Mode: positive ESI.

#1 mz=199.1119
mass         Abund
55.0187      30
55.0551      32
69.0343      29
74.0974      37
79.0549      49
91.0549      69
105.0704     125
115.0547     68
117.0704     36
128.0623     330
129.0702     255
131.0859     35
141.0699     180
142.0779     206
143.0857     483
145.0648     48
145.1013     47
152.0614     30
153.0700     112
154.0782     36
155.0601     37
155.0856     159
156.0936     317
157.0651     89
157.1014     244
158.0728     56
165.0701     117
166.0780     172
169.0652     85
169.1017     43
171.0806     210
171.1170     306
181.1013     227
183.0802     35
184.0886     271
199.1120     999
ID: Composition C14H15O+; not identified further. Collision energy 27.5.
Assigned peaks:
  m/z 55.0187 C3H3O+
  m/z 55.0551 C4H7+
  m/z 69.0343 C4H5O+
  m/z 79.0549 C6H7+
  m/z 91.0549 C7H7+
  m/z 105.0704 C8H9+
  m/z 115.0547 C9H7+
  m/z 117.0704 C9H9+
  m/z 128.0623 C10H8+•
  m/z 129.0702 C10H9+
  m/z 131.0859 C10H11+
  m/z 141.0699 C11H9+
  m/z 142.0779 C11H10+•
  m/z 143.0857 C11H11+
  m/z 145.0648 C10H9O+
  m/z 145.1013 C11H13+
  m/z 153.0700 C12H9+
  m/z 155.0856 C12H11+
  m/z 156.0936 C12H12+•
  m/z 157.0651 C11H9O+
  m/z 157.1014 C12H13+
  m/z 158.0728 C11H10O+•
  m/z 165.0701 C13H9+
  m/z 166.0780 C13H10+•
  m/z 169.0652 C12H9O+
  m/z 169.1017 C13H13+
  m/z 171.0806 C12H11O+
  m/z 171.1170 C13H15+
  m/z 181.1013 C14H13+
  m/z 183.0802 C13H11O+
  m/z 184.0886 C13H12O+•
  m/z 199.1120 C14H15O+ precursor

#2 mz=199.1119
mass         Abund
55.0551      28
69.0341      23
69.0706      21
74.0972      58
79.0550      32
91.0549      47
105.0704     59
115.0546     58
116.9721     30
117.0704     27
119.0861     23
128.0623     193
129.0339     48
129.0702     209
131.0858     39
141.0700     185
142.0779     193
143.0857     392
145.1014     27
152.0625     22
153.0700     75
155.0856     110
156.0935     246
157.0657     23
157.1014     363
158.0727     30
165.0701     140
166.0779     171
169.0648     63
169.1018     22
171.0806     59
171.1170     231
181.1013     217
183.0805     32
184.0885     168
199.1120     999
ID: Composition C14H15O+; not identified further. Collision energy 27.5.
Assigned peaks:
  m/z 55.0551 C4H7+
  m/z 69.0341 C4H5O+
  m/z 69.0706 C5H9+
  m/z 79.0550 C6H7+
  m/z 91.0549 C7H7+
  m/z 105.0704 C8H9+
  m/z 115.0546 C9H7+
  m/z 117.0704 C9H9+
  m/z 119.0861 C9H11+
  m/z 128.0623 C10H8+•
  m/z 129.0339 C9H5O+
  m/z 129.0702 C10H9+
  m/z 131.0858 C10H11+
  m/z 141.0700 C11H9+
  m/z 142.0779 C11H10+•
  m/z 143.0857 C11H11+
  m/z 145.1014 C11H13+
  m/z 153.0700 C12H9+
  m/z 155.0856 C12H11+
  m/z 156.0935 C12H12+•
  m/z 157.0657 C11H9O+
  m/z 157.1014 C12H13+
  m/z 165.0701 C13H9+
  m/z 166.0779 C13H10+•
  m/z 169.0648 C12H9O+
  m/z 169.1018 C13H13+
  m/z 171.0806 C12H11O+
  m/z 171.1170 C13H15+
  m/z 181.1013 C14H13+
  m/z 183.0805 C13H11O+
  m/z 184.0885 C13H12O+•
  m/z 199.1120 C14H15O+ precursor

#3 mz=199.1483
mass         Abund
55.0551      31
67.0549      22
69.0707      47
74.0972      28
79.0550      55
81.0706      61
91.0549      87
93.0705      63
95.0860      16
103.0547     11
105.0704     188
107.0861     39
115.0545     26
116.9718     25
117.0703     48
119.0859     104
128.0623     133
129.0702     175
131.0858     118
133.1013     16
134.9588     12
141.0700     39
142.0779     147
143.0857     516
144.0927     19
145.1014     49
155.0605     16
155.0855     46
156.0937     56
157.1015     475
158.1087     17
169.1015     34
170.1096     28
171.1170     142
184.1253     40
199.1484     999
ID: Composition C15H19+; not identified further. Collision energy 27.5.
Assigned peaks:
  m/z 55.0551 C4H7+
  m/z 67.0549 C5H7+
  m/z 69.0707 C5H9+
  m/z 79.0550 C6H7+
  m/z 81.0706 C6H9+
  m/z 91.0549 C7H7+
  m/z 93.0705 C7H9+
  m/z 105.0704 C8H9+
  m/z 107.0861 C8H11+
  m/z 115.0545 C9H7+
  m/z 117.0703 C9H9+
  m/z 119.0859 C9H11+
  m/z 128.0623 C10H8+•
  m/z 129.0702 C10H9+
  m/z 131.0858 C10H11+
  m/z 141.0700 C11H9+
  m/z 142.0779 C11H10+•
  m/z 143.0857 C11H11+
  m/z 145.1014 C11H13+
  m/z 155.0855 C12H11+
  m/z 156.0937 C12H12+•
  m/z 157.1015 C12H13+
  m/z 169.1015 C13H13+
  m/z 171.1170 C13H15+
  m/z 199.1484 C15H19+ precursor

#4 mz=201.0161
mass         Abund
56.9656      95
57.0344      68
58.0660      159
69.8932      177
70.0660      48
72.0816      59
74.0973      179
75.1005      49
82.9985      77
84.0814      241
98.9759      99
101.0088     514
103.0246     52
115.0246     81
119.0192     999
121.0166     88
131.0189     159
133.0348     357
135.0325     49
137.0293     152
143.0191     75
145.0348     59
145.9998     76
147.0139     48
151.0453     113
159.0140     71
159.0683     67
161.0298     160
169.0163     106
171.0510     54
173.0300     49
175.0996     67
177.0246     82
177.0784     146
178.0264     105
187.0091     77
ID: Unassigned. Collision energy 27.5.

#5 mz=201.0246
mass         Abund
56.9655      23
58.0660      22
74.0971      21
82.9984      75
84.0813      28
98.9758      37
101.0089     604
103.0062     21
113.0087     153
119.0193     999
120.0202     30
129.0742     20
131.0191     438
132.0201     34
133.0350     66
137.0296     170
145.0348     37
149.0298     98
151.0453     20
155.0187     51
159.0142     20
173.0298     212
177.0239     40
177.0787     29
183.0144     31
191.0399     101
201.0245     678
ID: Unassigned. Collision energy 27.5.

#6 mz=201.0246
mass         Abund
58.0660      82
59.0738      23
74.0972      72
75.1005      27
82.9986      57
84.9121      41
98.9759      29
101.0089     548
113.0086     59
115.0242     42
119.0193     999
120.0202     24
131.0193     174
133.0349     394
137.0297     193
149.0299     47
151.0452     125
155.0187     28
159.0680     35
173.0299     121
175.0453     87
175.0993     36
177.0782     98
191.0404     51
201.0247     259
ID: No annotation. Collision energy 27.5.

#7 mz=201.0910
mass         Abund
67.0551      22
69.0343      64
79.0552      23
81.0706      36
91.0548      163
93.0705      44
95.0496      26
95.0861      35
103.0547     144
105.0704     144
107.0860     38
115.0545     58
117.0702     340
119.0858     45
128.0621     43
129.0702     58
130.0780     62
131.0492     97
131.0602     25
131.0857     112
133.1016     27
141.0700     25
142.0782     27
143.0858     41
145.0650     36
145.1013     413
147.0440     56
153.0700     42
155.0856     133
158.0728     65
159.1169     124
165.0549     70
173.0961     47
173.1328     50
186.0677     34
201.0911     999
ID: Composition C13H13O2+; not identified further. Collision energy 27.5.
Candidates, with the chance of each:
  2-(1-oxo-3,4-dihydro-2H-naphthalen-2-yl)propanoic acid, CC(C(=O)O)C1CCc2ccccc2C1=O as [M+H-H2O]+ (0.05)
  2-(2-methyl-1-oxo-3,4-dihydronaphthalen-2-yl)acetic acid, CC1(CC(=O)O)CCc2ccccc2C1=O as [M+H-H2O]+ (0.04)
  6,7,8,9-tetrahydrodibenzofuran-2-carbaldehyde, O=Cc1ccc2oc3c(c2c1)CCCC3 as [M+H]+ (0.04)
  not listed (0.87)
Assigned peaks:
  m/z 67.0551 C5H7+
  m/z 69.0343 C4H5O+
  m/z 79.0552 C6H7+
  m/z 81.0706 C6H9+
  m/z 91.0548 C7H7+
  m/z 93.0705 C7H9+
  m/z 95.0496 C6H7O+
  m/z 103.0547 C8H7+
  m/z 105.0704 C8H9+
  m/z 115.0545 C9H7+
  m/z 117.0702 C9H9+
  m/z 119.0858 C9H11+
  m/z 128.0621 C10H8+•
  m/z 129.0702 C10H9+
  m/z 130.0780 C10H10+•
  m/z 131.0492 C9H7O+
  m/z 131.0857 C10H11+
  m/z 141.0700 C11H9+
  m/z 143.0858 C11H11+
  m/z 145.0650 C10H9O+
  m/z 145.1013 C11H13+
  m/z 147.0440 C9H7O2+
  m/z 153.0700 C12H9+
  m/z 155.0856 C12H11+
  m/z 158.0728 C11H10O+•
  m/z 173.0961 C12H13O+
  m/z 201.0911 C13H13O2+ precursor

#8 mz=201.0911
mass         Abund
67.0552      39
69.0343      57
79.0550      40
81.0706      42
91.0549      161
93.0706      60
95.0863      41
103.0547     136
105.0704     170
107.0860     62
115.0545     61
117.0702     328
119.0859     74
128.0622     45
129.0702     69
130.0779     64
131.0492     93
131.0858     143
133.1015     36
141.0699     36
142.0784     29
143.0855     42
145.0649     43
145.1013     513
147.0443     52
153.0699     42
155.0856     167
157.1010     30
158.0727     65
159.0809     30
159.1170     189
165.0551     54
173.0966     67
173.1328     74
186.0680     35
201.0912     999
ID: Composition C13H13O2+; not identified further. Collision energy 27.5.
Candidates, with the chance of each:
  2-(1-oxo-3,4-dihydro-2H-naphthalen-2-yl)propanoic acid, CC(C(=O)O)C1CCc2ccccc2C1=O as [M+H-H2O]+ (0.05)
  2-(2-methyl-1-oxo-3,4-dihydronaphthalen-2-yl)acetic acid, CC1(CC(=O)O)CCc2ccccc2C1=O as [M+H-H2O]+ (0.04)
  6,7,8,9-tetrahydrodibenzofuran-2-carbaldehyde, O=Cc1ccc2oc3c(c2c1)CCCC3 as [M+H]+ (0.04)
  not listed (0.87)
Assigned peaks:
  m/z 67.0552 C5H7+
  m/z 69.0343 C4H5O+
  m/z 79.0550 C6H7+
  m/z 81.0706 C6H9+
  m/z 91.0549 C7H7+
  m/z 93.0706 C7H9+
  m/z 103.0547 C8H7+
  m/z 105.0704 C8H9+
  m/z 115.0545 C9H7+
  m/z 117.0702 C9H9+
  m/z 119.0859 C9H11+
  m/z 129.0702 C10H9+
  m/z 130.0779 C10H10+•
  m/z 131.0492 C9H7O+
  m/z 131.0858 C10H11+
  m/z 141.0699 C11H9+
  m/z 143.0855 C11H11+
  m/z 145.0649 C10H9O+
  m/z 145.1013 C11H13+
  m/z 147.0443 C9H7O2+
  m/z 153.0699 C12H9+
  m/z 155.0856 C12H11+
  m/z 157.1010 C12H13+
  m/z 158.0727 C11H10O+•
  m/z 159.0809 C11H11O+
  m/z 173.0966 C12H13O+
  m/z 201.0912 C13H13O2+ precursor

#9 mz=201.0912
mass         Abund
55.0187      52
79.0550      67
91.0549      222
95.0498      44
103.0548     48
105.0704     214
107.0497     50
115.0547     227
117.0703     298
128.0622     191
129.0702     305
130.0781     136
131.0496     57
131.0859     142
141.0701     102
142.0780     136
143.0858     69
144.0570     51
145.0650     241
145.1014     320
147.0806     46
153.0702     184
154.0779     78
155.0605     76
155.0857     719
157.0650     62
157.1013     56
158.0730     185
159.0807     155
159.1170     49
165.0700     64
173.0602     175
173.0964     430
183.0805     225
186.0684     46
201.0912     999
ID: Composition C13H13O2+; not identified further. Collision energy 27.5.
Assigned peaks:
  m/z 55.0187 C3H3O+
  m/z 79.0550 C6H7+
  m/z 91.0549 C7H7+
  m/z 95.0498 C6H7O+
  m/z 103.0548 C8H7+
  m/z 105.0704 C8H9+
  m/z 107.0497 C7H7O+
  m/z 115.0547 C9H7+
  m/z 117.0703 C9H9+
  m/z 128.0622 C10H8+•
  m/z 129.0702 C10H9+
  m/z 130.0781 C10H10+•
  m/z 131.0496 C9H7O+
  m/z 131.0859 C10H11+
  m/z 141.0701 C11H9+
  m/z 142.0780 C11H10+•
  m/z 143.0858 C11H11+
  m/z 145.0650 C10H9O+
  m/z 145.1014 C11H13+
  m/z 147.0806 C10H11O+
  m/z 153.0702 C12H9+
  m/z 154.0779 C12H10+•
  m/z 155.0857 C12H11+
  m/z 157.0650 C11H9O+
  m/z 157.1013 C12H13+
  m/z 158.0730 C11H10O+•
  m/z 159.0807 C11H11O+
  m/z 165.0700 C13H9+
  m/z 173.0602 C11H9O2+
  m/z 173.0964 C12H13O+
  m/z 183.0805 C13H11O+
  m/z 201.0912 C13H13O2+ precursor

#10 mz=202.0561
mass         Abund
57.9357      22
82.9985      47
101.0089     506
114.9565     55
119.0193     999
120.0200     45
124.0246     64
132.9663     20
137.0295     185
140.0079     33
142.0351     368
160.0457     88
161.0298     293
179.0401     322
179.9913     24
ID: Unknown. Collision energy 27.5.

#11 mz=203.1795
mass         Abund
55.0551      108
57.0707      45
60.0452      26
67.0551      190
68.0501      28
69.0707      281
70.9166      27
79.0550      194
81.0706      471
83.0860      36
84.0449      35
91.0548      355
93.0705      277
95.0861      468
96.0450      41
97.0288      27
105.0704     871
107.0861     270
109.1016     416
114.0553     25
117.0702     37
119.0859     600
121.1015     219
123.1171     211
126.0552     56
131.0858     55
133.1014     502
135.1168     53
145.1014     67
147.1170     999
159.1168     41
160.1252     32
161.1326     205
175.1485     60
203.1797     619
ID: Composition C15H23+; not identified further. Collision energy 27.5.
Assigned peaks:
  m/z 55.0551 C4H7+
  m/z 57.0707 C4H9+
  m/z 67.0551 C5H7+
  m/z 69.0707 C5H9+
  m/z 79.0550 C6H7+
  m/z 81.0706 C6H9+
  m/z 91.0548 C7H7+
  m/z 93.0705 C7H9+
  m/z 95.0861 C7H11+
  m/z 105.0704 C8H9+
  m/z 107.0861 C8H11+
  m/z 109.1016 C8H13+
  m/z 119.0859 C9H11+
  m/z 121.1015 C9H13+
  m/z 123.1171 C9H15+
  m/z 131.0858 C10H11+
  m/z 133.1014 C10H13+
  m/z 135.1168 C10H15+
  m/z 145.1014 C11H13+
  m/z 147.1170 C11H15+
  m/z 159.1168 C12H15+
  m/z 161.1326 C12H17+
  m/z 175.1485 C13H19+
  m/z 203.1797 C15H23+ precursor

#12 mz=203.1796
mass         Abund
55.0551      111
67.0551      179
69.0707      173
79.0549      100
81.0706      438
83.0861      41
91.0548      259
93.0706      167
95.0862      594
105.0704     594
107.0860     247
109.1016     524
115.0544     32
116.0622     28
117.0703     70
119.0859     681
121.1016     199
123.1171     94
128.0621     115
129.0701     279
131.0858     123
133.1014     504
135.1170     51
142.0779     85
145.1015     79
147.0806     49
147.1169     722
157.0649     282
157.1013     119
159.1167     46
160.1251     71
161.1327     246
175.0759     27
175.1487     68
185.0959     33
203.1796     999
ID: Composition C15H23+; not identified further. Collision energy 27.5.
Assigned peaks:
  m/z 55.0551 C4H7+
  m/z 67.0551 C5H7+
  m/z 69.0707 C5H9+
  m/z 79.0549 C6H7+
  m/z 81.0706 C6H9+
  m/z 83.0861 C6H11+
  m/z 91.0548 C7H7+
  m/z 93.0706 C7H9+
  m/z 95.0862 C7H11+
  m/z 105.0704 C8H9+
  m/z 107.0860 C8H11+
  m/z 109.1016 C8H13+
  m/z 117.0703 C9H9+
  m/z 119.0859 C9H11+
  m/z 121.1016 C9H13+
  m/z 123.1171 C9H15+
  m/z 131.0858 C10H11+
  m/z 133.1014 C10H13+
  m/z 135.1170 C10H15+
  m/z 145.1015 C11H13+
  m/z 147.1169 C11H15+
  m/z 159.1167 C12H15+
  m/z 161.1327 C12H17+
  m/z 175.1487 C13H19+
  m/z 203.1796 C15H23+ precursor

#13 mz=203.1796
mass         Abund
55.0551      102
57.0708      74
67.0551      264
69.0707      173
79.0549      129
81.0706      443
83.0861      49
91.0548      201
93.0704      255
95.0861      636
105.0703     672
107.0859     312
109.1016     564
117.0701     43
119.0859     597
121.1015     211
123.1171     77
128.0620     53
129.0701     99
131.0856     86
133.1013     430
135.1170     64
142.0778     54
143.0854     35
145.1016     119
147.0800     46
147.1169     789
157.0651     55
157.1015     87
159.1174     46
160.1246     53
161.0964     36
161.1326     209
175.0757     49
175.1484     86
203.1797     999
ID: Composition C15H23+; not identified further. Collision energy 27.5.
Assigned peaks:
  m/z 55.0551 C4H7+
  m/z 57.0708 C4H9+
  m/z 67.0551 C5H7+
  m/z 69.0707 C5H9+
  m/z 79.0549 C6H7+
  m/z 81.0706 C6H9+
  m/z 83.0861 C6H11+
  m/z 91.0548 C7H7+
  m/z 93.0704 C7H9+
  m/z 95.0861 C7H11+
  m/z 105.0703 C8H9+
  m/z 107.0859 C8H11+
  m/z 109.1016 C8H13+
  m/z 117.0701 C9H9+
  m/z 119.0859 C9H11+
  m/z 121.1015 C9H13+
  m/z 123.1171 C9H15+
  m/z 131.0856 C10H11+
  m/z 133.1013 C10H13+
  m/z 135.1170 C10H15+
  m/z 145.1016 C11H13+
  m/z 147.1169 C11H15+
  m/z 159.1174 C12H15+
  m/z 161.1326 C12H17+
  m/z 175.1484 C13H19+
  m/z 203.1797 C15H23+ precursor

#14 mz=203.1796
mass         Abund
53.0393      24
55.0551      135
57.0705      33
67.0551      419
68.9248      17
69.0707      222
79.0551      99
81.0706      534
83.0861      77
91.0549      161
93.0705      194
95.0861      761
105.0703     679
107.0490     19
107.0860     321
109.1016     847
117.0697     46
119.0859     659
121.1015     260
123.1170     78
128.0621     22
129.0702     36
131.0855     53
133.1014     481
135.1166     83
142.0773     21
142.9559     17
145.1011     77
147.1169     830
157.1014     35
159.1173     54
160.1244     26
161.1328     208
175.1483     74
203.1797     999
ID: Composition C15H23+; not identified further. Collision energy 27.5.
Assigned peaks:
  m/z 55.0551 C4H7+
  m/z 67.0551 C5H7+
  m/z 69.0707 C5H9+
  m/z 79.0551 C6H7+
  m/z 81.0706 C6H9+
  m/z 83.0861 C6H11+
  m/z 91.0549 C7H7+
  m/z 93.0705 C7H9+
  m/z 95.0861 C7H11+
  m/z 105.0703 C8H9+
  m/z 107.0860 C8H11+
  m/z 109.1016 C8H13+
  m/z 117.0697 C9H9+
  m/z 119.0859 C9H11+
  m/z 121.1015 C9H13+
  m/z 123.1170 C9H15+
  m/z 131.0855 C10H11+
  m/z 133.1014 C10H13+
  m/z 135.1166 C10H15+
  m/z 145.1011 C11H13+
  m/z 147.1169 C11H15+
  m/z 159.1173 C12H15+
  m/z 161.1328 C12H17+
  m/z 175.1483 C13H19+
  m/z 203.1797 C15H23+ precursor

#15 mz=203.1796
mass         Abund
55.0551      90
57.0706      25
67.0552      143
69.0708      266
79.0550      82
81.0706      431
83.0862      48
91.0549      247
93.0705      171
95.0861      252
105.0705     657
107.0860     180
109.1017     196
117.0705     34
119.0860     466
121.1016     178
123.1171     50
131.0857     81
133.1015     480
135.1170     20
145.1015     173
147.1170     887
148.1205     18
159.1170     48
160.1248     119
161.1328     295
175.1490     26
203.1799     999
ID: Composition C15H23+; not identified further. Collision energy 27.5.
Assigned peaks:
  m/z 55.0551 C4H7+
  m/z 67.0552 C5H7+
  m/z 69.0708 C5H9+
  m/z 79.0550 C6H7+
  m/z 81.0706 C6H9+
  m/z 83.0862 C6H11+
  m/z 91.0549 C7H7+
  m/z 93.0705 C7H9+
  m/z 95.0861 C7H11+
  m/z 105.0705 C8H9+
  m/z 107.0860 C8H11+
  m/z 109.1017 C8H13+
  m/z 119.0860 C9H11+
  m/z 121.1016 C9H13+
  m/z 123.1171 C9H15+
  m/z 131.0857 C10H11+
  m/z 133.1015 C10H13+
  m/z 145.1015 C11H13+
  m/z 147.1170 C11H15+
  m/z 159.1170 C12H15+
  m/z 160.1248 C12H16+•
  m/z 161.1328 C12H17+
  m/z 203.1799 C15H23+ precursor

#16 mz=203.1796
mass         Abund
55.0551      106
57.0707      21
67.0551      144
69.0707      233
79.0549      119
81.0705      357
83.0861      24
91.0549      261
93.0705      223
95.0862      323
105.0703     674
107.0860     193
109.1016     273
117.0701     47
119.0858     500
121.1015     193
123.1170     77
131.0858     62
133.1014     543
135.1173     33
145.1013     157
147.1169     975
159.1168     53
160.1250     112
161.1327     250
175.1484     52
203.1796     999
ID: Composition C15H23+; not identified further. Collision energy 27.5.
Assigned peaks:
  m/z 55.0551 C4H7+
  m/z 67.0551 C5H7+
  m/z 69.0707 C5H9+
  m/z 79.0549 C6H7+
  m/z 81.0705 C6H9+
  m/z 91.0549 C7H7+
  m/z 93.0705 C7H9+
  m/z 95.0862 C7H11+
  m/z 105.0703 C8H9+
  m/z 107.0860 C8H11+
  m/z 109.1016 C8H13+
  m/z 117.0701 C9H9+
  m/z 119.0858 C9H11+
  m/z 121.1015 C9H13+
  m/z 123.1170 C9H15+
  m/z 131.0858 C10H11+
  m/z 133.1014 C10H13+
  m/z 145.1013 C11H13+
  m/z 147.1169 C11H15+
  m/z 159.1168 C12H15+
  m/z 160.1250 C12H16+•
  m/z 161.1327 C12H17+
  m/z 175.1484 C13H19+
  m/z 203.1796 C15H23+ precursor

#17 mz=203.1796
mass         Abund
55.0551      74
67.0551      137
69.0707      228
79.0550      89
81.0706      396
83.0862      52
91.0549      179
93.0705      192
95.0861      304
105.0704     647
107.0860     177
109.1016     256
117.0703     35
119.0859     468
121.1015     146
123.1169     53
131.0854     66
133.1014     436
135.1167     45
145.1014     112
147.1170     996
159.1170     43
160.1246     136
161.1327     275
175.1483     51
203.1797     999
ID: Composition C15H23+; not identified further. Collision energy 27.5.
Assigned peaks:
  m/z 55.0551 C4H7+
  m/z 67.0551 C5H7+
  m/z 69.0707 C5H9+
  m/z 79.0550 C6H7+
  m/z 81.0706 C6H9+
  m/z 83.0862 C6H11+
  m/z 91.0549 C7H7+
  m/z 93.0705 C7H9+
  m/z 95.0861 C7H11+
  m/z 105.0704 C8H9+
  m/z 107.0860 C8H11+
  m/z 109.1016 C8H13+
  m/z 119.0859 C9H11+
  m/z 121.1015 C9H13+
  m/z 123.1169 C9H15+
  m/z 131.0854 C10H11+
  m/z 133.1014 C10H13+
  m/z 135.1167 C10H15+
  m/z 145.1014 C11H13+
  m/z 147.1170 C11H15+
  m/z 159.1170 C12H15+
  m/z 160.1246 C12H16+•
  m/z 161.1327 C12H17+
  m/z 175.1483 C13H19+
  m/z 203.1797 C15H23+ precursor

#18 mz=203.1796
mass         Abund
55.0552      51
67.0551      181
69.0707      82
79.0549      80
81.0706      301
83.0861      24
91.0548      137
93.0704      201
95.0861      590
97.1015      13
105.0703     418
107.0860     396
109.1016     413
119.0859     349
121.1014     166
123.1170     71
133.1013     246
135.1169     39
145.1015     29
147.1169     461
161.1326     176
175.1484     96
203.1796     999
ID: Composition C15H23+; not identified further. Collision energy 27.5.
Assigned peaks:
  m/z 55.0552 C4H7+
  m/z 67.0551 C5H7+
  m/z 69.0707 C5H9+
  m/z 79.0549 C6H7+
  m/z 81.0706 C6H9+
  m/z 83.0861 C6H11+
  m/z 91.0548 C7H7+
  m/z 93.0704 C7H9+
  m/z 95.0861 C7H11+
  m/z 105.0703 C8H9+
  m/z 107.0860 C8H11+
  m/z 109.1016 C8H13+
  m/z 119.0859 C9H11+
  m/z 121.1014 C9H13+
  m/z 123.1170 C9H15+
  m/z 133.1013 C10H13+
  m/z 135.1169 C10H15+
  m/z 145.1015 C11H13+
  m/z 147.1169 C11H15+
  m/z 161.1326 C12H17+
  m/z 175.1484 C13H19+
  m/z 203.1796 C15H23+ precursor

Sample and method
Organism listed for the study: Helianthus annuus
Mass spectrometer: Q Exactive
Project: Reference metabolome of Helianthus annuus, several tissues, redundant spectra removed
